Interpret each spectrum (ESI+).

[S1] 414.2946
114.0911 ... 100 [C6H12NO+]
169.1333 ... 6 [C9H17N2O+]
170.1173 ... 6 [C9H16NO2+]
209.1646 ... 4 [C12H21N2O+]
227.1751 ... 15 [C12H23N2O2+]
228.1591 ... 56 [C12H22NO3+]
245.1856 ... 27 [C12H25N2O3+]
282.2170 ... 11 [C15H28N3O2+]
283.2013 ... 11 [C15H27N2O3+]
340.2590 ... 13 [C18H34N3O3+ (C3H6O2 lost)]
341.2430 ... 60 [C18H33N2O4+ (C3H7NO lost)]
358.2694 ... 10 [C18H36N3O4+ (C3H4O lost)]
396.2851 ... 17 [C21H38N3O4+ (H2O lost)]
414.2965 ... 23 [precursor]
Best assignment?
C21H40N3O5+; most likely C21H39N3O5 as [M+H]+. No structure assigned. Likely class: Fatty Acyls. Estimated probability 0.96. RT = 6.8 min.
Ranked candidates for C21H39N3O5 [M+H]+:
  0.19 CCC(=O)NCCCCCC(=O)NCCCCCC(=O)NCCCCCC(=O)O (in silico)
  0.81 something else

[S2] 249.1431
57.0695 ... 9 [C4H9+]
73.0645 ... 4 [C4H9O+]
83.0852 ... 7 [C6H11+]
88.0388 ... 30 [C3H6NO2+]
89.0592 ... 100 [C4H9O2+]
101.0956 ... 19 [C6H13O+]
107.0698 ... 15 [C4H11O3+]
145.1220 ... 16 [C8H17O2+]
189.0902 ... 5
203.1053 ... 6
207.1021 ... 4
221.1378 ... 6
231.1000 ... 7
231.1357 ... 6
Identity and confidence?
C10H21N2O5+; most likely C10H20N2O5 as [M+H]+. No structure assigned. Estimated probability 0.81. RT = 7.5 min

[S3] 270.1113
105.0695 ... 100 [C8H9+]
122.0961 ... 15 [C8H12N+]
149.0231 ... 60 [C8H5O3+]
167.0335 ... 2
252.1015 ... 52 [C16H14NO2+ (H2O lost)]
270.1141 ... 2 [precursor]
Best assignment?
C16H16NO3+; most likely C16H15NO3 as [M+H]+. No structure assigned. Likely class: Benzene and substituted derivatives. Estimated probability 1.00. RT = 9.3 min.
Ranked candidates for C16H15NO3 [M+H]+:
  0.48 N-Phenethyl-phthalamic acid, O=C(O)c1ccccc1C(=O)NCCc1ccccc1
  0.52 something else

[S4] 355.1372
69.0695 ... 2
103.0386 ... 17 [C4H7O3+]
149.0230 ... 66 [C8H5O3+]
167.0336 ... 14 [C8H7O4+]
185.0439 ... 3
193.0491 ... 35 [C10H9O4+]
210.1485 ... 3
217.0856 ... 4 [C13H13O3+]
235.0958 ... 3
253.1065 ... 84 [C13H17O5+]
269.0650 ... 100 [C12H13O7+ (C5H10O lost)]
279.1218 ... 6 [C15H19O5+ (C2H4O3 lost)]
337.1270 ... 7 [C17H21O7+ (H2O lost)]
What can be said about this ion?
C17H23O8+; most likely C17H22O8 as [M+H]+. No structure assigned. Likely class: Benzene and substituted derivatives. Estimated probability 0.89. RT = 10.4 min

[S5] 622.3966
87.0437 ... 20 [C4H7O2+]
89.0593 ... 100 [C4H9O2+]
103.0386 ... 66 [C4H7O3+]
107.0699 ... 11 [C4H11O3+]
117.0909 ... 3
121.0857 ... 3
130.0861 ... 2
131.0700 ... 12 [C6H11O3+]
133.0856 ... 95 [C6H13O3+]
147.0649 ... 11 [C6H11O4+]
163.0961 ... 3
175.0961 ... 6 [C8H15O4+]
177.1118 ... 24 [C8H17O4+]
207.1226 ... 3
Best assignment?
C27H60NO14+; most likely C27H56O14 as [M+NH4]+. No structure assigned. Likely class: Organooxygen compounds. Estimated probability 0.92. RT = 6.6 min.
Ranked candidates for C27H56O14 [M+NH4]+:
  0.30 COCCOCCOCCOCCOCCOCCOCCOCCOCCOCCOCCOCCOCCO
  0.04 CC(O)COCCOCCOCCOCCOCCOCCOCCOCCOCCOCCOCCOCCO (in silico)
  0.66 something else

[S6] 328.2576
114.0909 ... 100 [C6H12NO+]
115.0749 ... 2
131.1175 ... 10 [C6H15N2O+]
197.1642 ... 7 [C11H21N2O+]
198.1483 ... 4 [C11H20NO2+]
226.1909 ... 6 [C12H24N3O+]
227.1748 ... 23 [C12H23N2O2+]
228.1588 ... 8 [C12H22NO3+]
244.2012 ... 22 [C12H26N3O2+ (C5H8O lost)]
310.2477 ... 3
311.2320 ... 5 [C17H31N2O3+ (NH3 lost)]
328.2584 ... 23 [precursor]
Best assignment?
C17H34N3O3+; most likely C17H33N3O3 as [M+H]+. No structure assigned. Estimated probability 0.93. RT = 6.6 min.
Ranked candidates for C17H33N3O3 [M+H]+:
  0.15 CCCCC(=O)NCCCCCC(=O)NCCCCCC(N)=O (in silico)
  0.85 something else

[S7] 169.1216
81.0696 ... 10 [C6H9+ (C4H8O2 lost)]
85.0281 ... 6 [C4H5O2+ (C6H12 lost)]
93.0696 ... 11 [C7H9+ (C3H8O2 lost)]
95.0852 ... 100 [C7H11+ (C3H6O2 lost)]
109.0645 ... 11 [C7H9O+ (C3H8O lost)]
109.1008 ... 7 [C8H13+ (C2H4O2 lost)]
123.0802 ... 11 [C8H11O+ (C2H6O lost)]
123.1165 ... 49 [C9H15+ (CH2O2 lost)]
141.0550 ... 4
141.0697 ... 20
151.0754 ... 7
151.1114 ... 14 [C10H15O+ (H2O lost)]
154.0771 ... 12
169.1206 ... 30 [precursor]
What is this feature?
Ion formula C10H17O2+; adduct and structure open. Estimated probability 1.00. RT = 10.8 min

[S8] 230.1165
55.0540 ... 1
83.0852 ... 17 [C6H11+]
130.0284 ... 2
148.0390 ... 100 [C8H6NO2+ (C6H10 lost)]
166.0496 ... 2
212.1639 ... 1
230.1176 ... 12 [precursor]
Annotation?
Ion formula C14H16NO2+; adduct and structure open. Estimated probability 1.00. RT = 8.5 min.
Ranked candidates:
  0.46 2-cyclohexylisoindole-1,3-dione, O=C1c2ccccc2C(=O)N1C1CCCCC1 as [M+H]+
  0.03 2-(cyclohexylcarbamoyl)benzoic acid, O=C(O)c1ccccc1C(=O)NC1CCCCC1 as [M+H-H2O]+
  0.51 something else

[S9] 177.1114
57.0696 ... 2
59.0490 ... 2
75.0437 ... 5 [C3H7O2+]
103.0386 ... 100 [C4H7O3+ (C4H10O lost)]
121.0493 ... 11 [C4H9O4+ (C4H8 lost)]
121.0640 ... 2
131.0852 ... 4
131.1062 ... 2
135.0804 ... 3
149.0231 ... 8
149.0598 ... 2
149.0956 ... 6
159.0803 ... 5
177.1123 ... 2 [precursor]
Which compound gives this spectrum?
C8H17O4+; most likely C8H16O4 as [M+H]+. No structure assigned. Estimated probability 0.98. RT = 6.7 min.
Ranked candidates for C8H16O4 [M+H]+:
  0.19 (2-butoxyethoxy)acetic acid, CCCCOCCOCC(=O)O
  0.03 2-butoxyethyl 2-hydroxyacetate, CCCCOCCOC(=O)CO
  0.78 something else

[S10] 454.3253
114.0910 ... 15 [C6H12NO+]
209.1644 ... 8 [C12H21N2O+]
210.1483 ... 3 [C12H20NO2+]
226.1909 ... 2
227.1751 ... 5 [C12H23N2O2+]
228.1588 ... 15 [C12H22NO3+]
245.1858 ... 2
322.2481 ... 14 [C18H32N3O2+]
323.2320 ... 14 [C18H31N2O3+]
340.2582 ... 7 [C18H34N3O3+]
341.2426 ... 32 [C18H33N2O4+]
358.2690 ... 2
436.3159 ... 55 [C24H42N3O4+ (H2O lost)]
454.3267 ... 100 [precursor]
Which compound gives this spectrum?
C24H44N3O5+; most likely C24H43N3O5 as [M+H]+. No structure assigned. Estimated probability 0.89. RT = 8.6 min.
Ranked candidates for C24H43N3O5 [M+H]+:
  0.19 O=C1CCCCCNC(=O)CCCCCOC(=O)CCCCCNC(=O)CCCCCN1 (in silico)
  0.81 something else

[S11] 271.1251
83.0211 ... 2
89.0593 ... 1
109.0004 ... 2 [C2H2N2NaO2+]
115.0750 ... 1
127.0110 ... 1
145.1216 ... 1
157.0488 ... 2 [C7H9O4+]
185.1143 ... 37 [C8H18NaO3+ (C2H2N2O2 lost)]
225.1280 ... 2
228.1199 ... 13 [C9H19NNaO4+ (HNCO lost)]
243.1353 ... 1
253.1204 ... 1
254.0991 ... 15 [C10H17NNaO5+ (NH3 lost)]
271.1265 ... 100 [precursor]
What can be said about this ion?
C10H20N2NaO5+; most likely C10H20N2O5 as [M+Na]+. No structure assigned. Estimated probability 0.98. RT = 7.5 min.
Ranked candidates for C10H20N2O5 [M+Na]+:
  0.19 CCCCOCCOCCOC(=O)NC(N)=O (in silico)
  0.81 something else

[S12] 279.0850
87.0438 ... 1 [C4H7O2+]
87.0802 ... 1
133.0281 ... 2 [C8H5O2+]
149.0230 ... 5 [C8H5O3+]
177.0542 ... 1 [C10H9O3+]
193.0491 ... 11 [C10H9O4+ (C4H6O2 lost)]
253.0701 ... 17 [C12H13O6+ (C2H2 lost)]
279.0856 ... 100 [precursor]
What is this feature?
Best ion formula, uncertain: C14H15O6+. Estimated probability 0.53. RT = 9.9 min

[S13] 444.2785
87.0436 ... 100 [C4H7O2+]
89.0593 ... 19 [C4H9O2+]
95.0487 ... 4 [C6H7O+]
113.0593 ... 20 [C6H9O2+]
117.0906 ... 3
131.0698 ... 26 [C6H11O3+]
133.0856 ... 20 [C6H13O3+]
157.0857 ... 6 [C8H13O3+]
175.0958 ... 7 [C8H15O4+]
177.1118 ... 4 [C8H17O4+]
201.1108 ... 3
219.1222 ... 7 [C10H19O5+]
412.2527 ... 12 [C18H38NO9+ (CH4O lost)]
444.2768 ... 9 [precursor]
What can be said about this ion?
C19H42NO10+; most likely C19H38O10 as [M+NH4]+. No structure assigned. Likely class: Organooxygen compounds. Estimated probability 0.91. RT = 7.0 min

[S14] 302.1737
56.0492 ... 1
74.0597 ... 10 [C3H8NO+]
133.0650 ... 1
135.0802 ... 100 [C9H11O+]
168.1016 ... 3
241.1222 ... 3
255.1376 ... 3
267.1377 ... 23 [C18H19O2+ (H2O + NH3 lost)]
302.1748 ... 89 [precursor]
Annotation?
Ion formula C18H24NO3+; adduct and structure open. Likely class: Benzene and substituted derivatives. Estimated probability 1.00. RT = 7.2 min

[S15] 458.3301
57.0332 ... 11 [C3H5O+]
59.0488 ... 17 [C3H7O+]
75.0437 ... 41 [C3H7O2+]
89.0594 ... 10 [C4H9O2+]
91.0386 ... 6 [C3H7O3+]
103.0751 ... 5 [C5H11O2+]
115.0749 ... 18 [C6H11O2+]
117.0907 ... 19 [C6H13O2+]
133.0856 ... 100 [C6H13O3+]
173.1170 ... 10 [C9H17O3+]
175.1330 ... 5 [C9H19O3+]
191.1274 ... 23 [C9H19O4+]
249.1693 ... 5 [C12H25O5+]
440.2599 ... 6
What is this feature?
C21H48NO9+; most likely C21H44O9 as [M+NH4]+. No structure assigned. Estimated probability 0.91. RT = 9.2 min.
Ranked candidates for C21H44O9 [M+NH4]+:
  0.18 CC(O)COC(C)COCC(COCC(C)OCC(C)O)OCC(C)OCC(C)O
  0.11 CC(CO)OCC(C)OCC(C)OCC(C)OCC(C)OCC(C)OCC(O)CO
  0.71 something else

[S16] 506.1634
87.0437 ... 35 [C4H7O2+]
89.0595 ... 12 [C4H9O2+]
149.0231 ... 63 [C8H5O3+]
193.0487 ... 69 [C10H9O4+]
253.0688 ... 9
279.0857 ... 100 [C14H15O6+]
341.0647 ... 38 [C18H13O7+]
385.0914 ... 60 [C20H17O8+]
403.1018 ... 11 [C20H19O9+]
429.1164 ... 10 [C22H21O9+ (C2H7NO2 lost)]
446.2422 ... 11
471.1277 ... 29 [C24H23O10+ (H2O + NH3 lost)]
488.1874 ... 85
488.2577 ... 16
Identity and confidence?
C24H28NO11+; most likely C24H24O11 as [M+NH4]+. No structure assigned. Estimated probability 0.95. RT = 10.6 min.
Ranked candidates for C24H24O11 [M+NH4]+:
  0.18 CC(=O)OCCOC(=O)c1ccc(C(=O)OCCOC(=O)c2ccc(C(=O)OCCO)cc2)cc1
  0.82 something else

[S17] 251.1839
57.0330 ... 6 [C3H5O+]
59.0486 ... 100 [C3H7O+]
99.0797 ... 4 [C6H11O+]
115.0745 ... 2
117.0902 ... 41 [C6H13O2+]
135.0798 ... 4
149.0225 ... 53
167.1296 ... 3
175.1319 ... 5 [C9H19O3+ (C3H8O2 lost)]
193.0123 ... 5
193.0483 ... 14
205.1194 ... 2
233.1174 ... 3
251.1803 ... 3
Annotation?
C12H27O5+; most likely C12H26O5 as [M+H]+. No structure assigned. Estimated probability 0.93. RT = 6.3 min.
Ranked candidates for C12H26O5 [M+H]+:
  0.48 Tetrapropylene glycol, CC(O)COC(C)COC(C)COC(C)CO
  0.07 CC(O)COCC(C)OC(C)COCC(C)O
  0.04 CC(O)COC(C)COCC(C)OCC(C)O
  0.04 1-[2-[2-(2-hydroxypropoxy)propoxy]propoxy]propan-2-ol, CC(O)COCC(C)OCC(C)OCC(C)O
  0.37 something else

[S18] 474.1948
71.0124 ... 4 [C3H3O2+]
89.0594 ... 4 [C4H9O2+]
115.0386 ... 11 [C5H7O3+]
149.0229 ... 16 [C8H5O3+]
159.0648 ... 42 [C7H11O4+]
167.0336 ... 20 [C8H7O4+]
185.0444 ... 5 [C8H9O5+]
185.0806 ... 4 [C9H13O4+]
193.0493 ... 7 [C10H9O4+]
235.0960 ... 100 [C13H15O4+]
253.1071 ... 8 [C13H17O5+]
393.1536 ... 5 [C20H25O8+ (CH7NO3 lost)]
442.1873 ... 4
456.2041 ... 6
Which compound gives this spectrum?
C21H32NO11+; most likely C21H28O11 as [M+NH4]+. No structure assigned. Estimated probability 0.85. RT = 10.3 min

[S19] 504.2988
73.0281 ... 71 [C3H5O2+]
87.0437 ... 9 [C4H7O2+]
89.0593 ... 96 [C4H9O2+]
103.0384 ... 2
107.0699 ... 8 [C4H11O3+]
117.0543 ... 52 [C5H9O3+]
117.0906 ... 3
131.0700 ... 4 [C6H11O3+]
133.0856 ... 100 [C6H13O3+]
134.0884 ... 2
161.0805 ... 10 [C7H13O4+]
175.0957 ... 3
177.1118 ... 21 [C8H17O4+]
205.1063 ... 9 [C9H17O5+]
Best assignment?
C21H46NO12+; most likely C21H42O12 as [M+NH4]+. No structure assigned. Likely class: Carboxylic acids and derivatives. Estimated probability 0.94. RT = 6.6 min.
Ranked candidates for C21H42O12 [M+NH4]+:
  0.14 O=C(O)CCOCCOCCOCCOCCOCCOCCOCCOCCOCCO
  0.07 COC(=O)COCCOCCOCCOCCOCCOCCOCCOCCOCCO
  0.79 something else

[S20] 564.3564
71.0488 ... 10 [C4H7O+]
73.0280 ... 16 [C3H5O2+]
87.0437 ... 28 [C4H7O2+]
89.0593 ... 61 [C4H9O2+]
99.0437 ... 35 [C5H7O2+]
101.0593 ... 17 [C5H9O2+]
103.0749 ... 15 [C5H11O2+]
113.0593 ... 15 [C6H9O2+]
125.0593 ... 19 [C7H9O2+]
131.0700 ... 10 [C6H11O3+]
133.0856 ... 47 [C6H13O3+]
143.0700 ... 100 [C7H11O3+]
177.1117 ... 8 [C8H17O4+]
436.2531 ... 9
What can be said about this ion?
C24H54NO13+; most likely C24H50O13 as [M+NH4]+. No structure assigned. Likely class: Organooxygen compounds. Estimated probability 0.94. RT = 9.0 min.
Ranked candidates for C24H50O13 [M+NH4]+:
  0.20 dodecaethylene glycol, OCCOCCOCCOCCOCCOCCOCCOCCOCCOCCOCCOCCO
  0.80 something else

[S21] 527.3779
114.0909 ... 85 [C6H12NO+]
227.1747 ... 14 [C12H23N2O2+]
228.1588 ... 78 [C12H22NO3+]
245.1853 ... 19 [C12H25N2O3+]
282.2169 ... 11 [C15H28N3O2+]
283.2007 ... 11 [C15H27N2O3+]
322.2479 ... 10 [C18H32N3O2+]
340.2583 ... 25 [C18H34N3O3+]
341.2424 ... 100 [C18H33N2O4+]
358.2690 ... 35 [C18H36N3O4+]
396.2846 ... 12 [C21H38N3O4+]
453.3417 ... 13 [C24H45N4O4+ (C3H6O2 lost)]
454.3261 ... 37 [C24H44N3O5+ (C3H7NO lost)]
527.3789 ... 26 [precursor]
Identity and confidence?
C27H51N4O6+; most likely C27H50N4O6 as [M+H]+. No structure assigned. Estimated probability 0.95. RT = 7.6 min.
Ranked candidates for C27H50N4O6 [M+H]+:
  0.22 CCC(=O)NCCCCCC(=O)NCCCCCC(=O)NCCCCCC(=O)NCCCCCC(=O)O (in silico)
  0.78 something else

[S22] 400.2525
73.0280 ... 3
87.0437 ... 100 [C4H7O2+]
89.0593 ... 15 [C4H9O2+]
95.0487 ... 3
113.0594 ... 13 [C6H9O2+]
117.0907 ... 4
131.0700 ... 27 [C6H11O3+]
133.0857 ... 16 [C6H13O3+]
157.0856 ... 6 [C8H13O3+]
175.0962 ... 13 [C8H15O4+]
177.1118 ... 4
219.1219 ... 4 [C10H19O5+]
368.2272 ... 12 [C16H34NO8+ (CH4O lost)]
400.2498 ... 16 [precursor]
Best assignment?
C17H38NO9+; most likely C17H34O9 as [M+NH4]+. No structure assigned. Estimated probability 0.91. RT = 6.4 min

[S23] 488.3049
73.0281 ... 4
87.0437 ... 100 [C4H7O2+]
89.0593 ... 22 [C4H9O2+]
95.0487 ... 4 [C6H7O+]
113.0594 ... 26 [C6H9O2+]
117.0906 ... 5 [C6H13O2+]
131.0700 ... 21 [C6H11O3+]
133.0856 ... 23 [C6H13O3+]
157.0857 ... 7 [C8H13O3+]
175.0961 ... 7 [C8H15O4+]
177.1118 ... 6 [C8H17O4+]
219.1220 ... 3
456.2790 ... 10 [C20H42NO10+ (CH4O lost)]
488.3019 ... 4 [precursor]
Which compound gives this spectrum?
C21H46NO11+; most likely C21H42O11 as [M+NH4]+. No structure assigned. Estimated probability 0.95. RT = 7.4 min.
Ranked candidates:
  0.11 OCCOCCOCCOCCOCCOCCOCCOCCOCCOCC1CO1 as [M+NH4]+
  0.09 COCCOCCOCCOCCOCCOCCOCCOCCOCCC(=O)OC as [M+NH4]+
  0.05 NCOCCOCCOCCOCCOCCOCCOCCOCCOCCOCCO as [M+H]+
  0.75 something else

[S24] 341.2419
113.1070 ... 2 [C6H13N2+]
114.0909 ... 50 [C6H12NO+]
115.0942 ... 5
209.1643 ... 11 [C12H21N2O+]
210.1480 ... 1
210.1675 ... 1
226.1913 ... 2
227.1749 ... 4 [C12H23N2O2+]
228.1588 ... 32 [C12H22NO3+]
245.1849 ... 2
322.2476 ... 3
323.2292 ... 15
331.7547 ... 2
341.2423 ... 100 [precursor]
Annotation?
Ion formula C18H33N2O4+; adduct and structure open. Estimated probability 0.93. Co-elutes with S21, which gives this ion as a fragment: possibly formed in the source. RT = 7.6 min

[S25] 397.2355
151.0753 ... 13 [C9H11O2+]
159.0805 ... 7 [C11H11O+]
165.0907 ... 7 [C10H13O2+]
171.1167 ... 13 [C13H15+]
177.0910 ... 6 [C11H13O2+]
199.1113 ... 8 [C14H15O+]
207.1377 ... 6 [C13H19O2+]
217.1222 ... 10 [C14H17O2+]
221.1535 ... 6 [C14H21O2+]
242.1295 ... 6 [C16H18O2+•]
323.1654 ... 6
341.1739 ... 7 [C21H25O4+ (C4H8 lost)]
379.2285 ... 11
397.2386 ... 100 [precursor]
Identity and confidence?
Ion formula C25H33O4+; adduct and structure open. Estimated probability 1.00. RT = 10.4 min

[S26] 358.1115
59.0487 ... 2
117.0541 ... 62 [C5H9O3+]
149.0230 ... 3
163.0384 ... 36 [C9H7O3+]
193.0487 ... 6 [C10H9O4+]
207.0280 ... 79 [C10H7O5+]
207.0645 ... 11 [C11H11O4+]
251.0541 ... 100 [C12H11O6+]
265.0703 ... 3
283.0802 ... 69 [C13H15O7+ (C2H5NO2 lost)]
297.0919 ... 1
298.0949 ... 2
323.1488 ... 1
340.1576 ... 1
Which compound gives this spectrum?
C15H20NO9+; most likely C15H16O9 as [M+NH4]+. No structure assigned. Likely class: Benzene and substituted derivatives. Estimated probability 0.90. RT = 9.4 min

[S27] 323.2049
59.0488 ... 37 [C3H7O+]
103.0749 ... 15 [C5H11O2+]
115.0749 ... 2
117.0905 ... 4 [C6H13O2+]
131.0699 ... 100 [C6H11O3+]
156.1380 ... 3
209.1643 ... 3
217.1216 ... 2
259.1313 ... 3
263.1249 ... 2
277.1410 ... 3
287.1247 ... 2
305.1410 ... 4
305.1769 ... 2
Identity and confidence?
C15H31O7+; most likely C15H30O7 as [M+H]+. No structure assigned. Likely class: Organooxygen compounds. Estimated probability 0.95. RT = 8.1 min.
Ranked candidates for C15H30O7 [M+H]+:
  0.16 CC(O)COC(C)COC(C)COC(C)COC(C)C(=O)O (in silico)
  0.03 CC(O)COC(C)COC(C)COC(C)COCCC(=O)O
  0.81 something else

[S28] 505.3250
122.0709 ... 2
139.0753 ... 1
277.0688 ... 1
365.2432 ... 1
389.2793 ... 8 [C23H37N2O3+]
469.3055 ... 10 [C28H41N2O4+ (2 H2O lost)]
487.3157 ... 100 [C28H43N2O5+ (H2O lost)]
505.3271 ... 62 [precursor]
Identity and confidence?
Ion formula C28H45N2O6+; adduct and structure open. Estimated probability 0.97. RT = 10.0 min

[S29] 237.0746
83.0487 ... 1
149.0230 ... 5 [C8H5O3+ (C4H8O2 lost)]
159.1164 ... 1
163.0753 ... 1
167.0701 ... 1
177.0909 ... 1
177.1272 ... 1
181.0858 ... 1
191.1059 ... 1
191.1428 ... 1
193.0491 ... 32 [C10H9O4+ (C2H4O lost)]
219.1003 ... 1
219.1373 ... 2
237.0745 ... 100 [precursor]
Identity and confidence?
Ion formula C12H13O5+; adduct and structure open. Estimated probability 0.97. RT = 9.4 min

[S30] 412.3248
59.0488 ... 57 [C3H7O+]
99.0797 ... 5 [C6H11O+]
117.0906 ... 100 [C6H13O2+]
131.0708 ... 7 [C6H11O3+]
175.1326 ... 28 [C9H19O3+]
233.1735 ... 8
303.1592 ... 8
331.1525 ... 10
349.1640 ... 15
359.1504 ... 7
359.1838 ... 6
377.1575 ... 13
394.2955 ... 10
395.1692 ... 8
What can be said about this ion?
C20H46NO7+; most likely C20H42O7 as [M+NH4]+. No structure assigned. Likely class: Organooxygen compounds. Estimated probability 0.93. RT = 9.5 min.
Ranked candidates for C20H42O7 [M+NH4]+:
  0.34 CCOC(C)COC(C)COC(C)COC(C)COC(C)COC(C)CO
  0.19 CCOCC(C)OCC(C)OCC(C)OCC(C)OCC(C)OCC(C)O
  0.47 something else

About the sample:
Source given for the study: environmental samples
Mass spectrometer: LTQ Orbitrap Elite
This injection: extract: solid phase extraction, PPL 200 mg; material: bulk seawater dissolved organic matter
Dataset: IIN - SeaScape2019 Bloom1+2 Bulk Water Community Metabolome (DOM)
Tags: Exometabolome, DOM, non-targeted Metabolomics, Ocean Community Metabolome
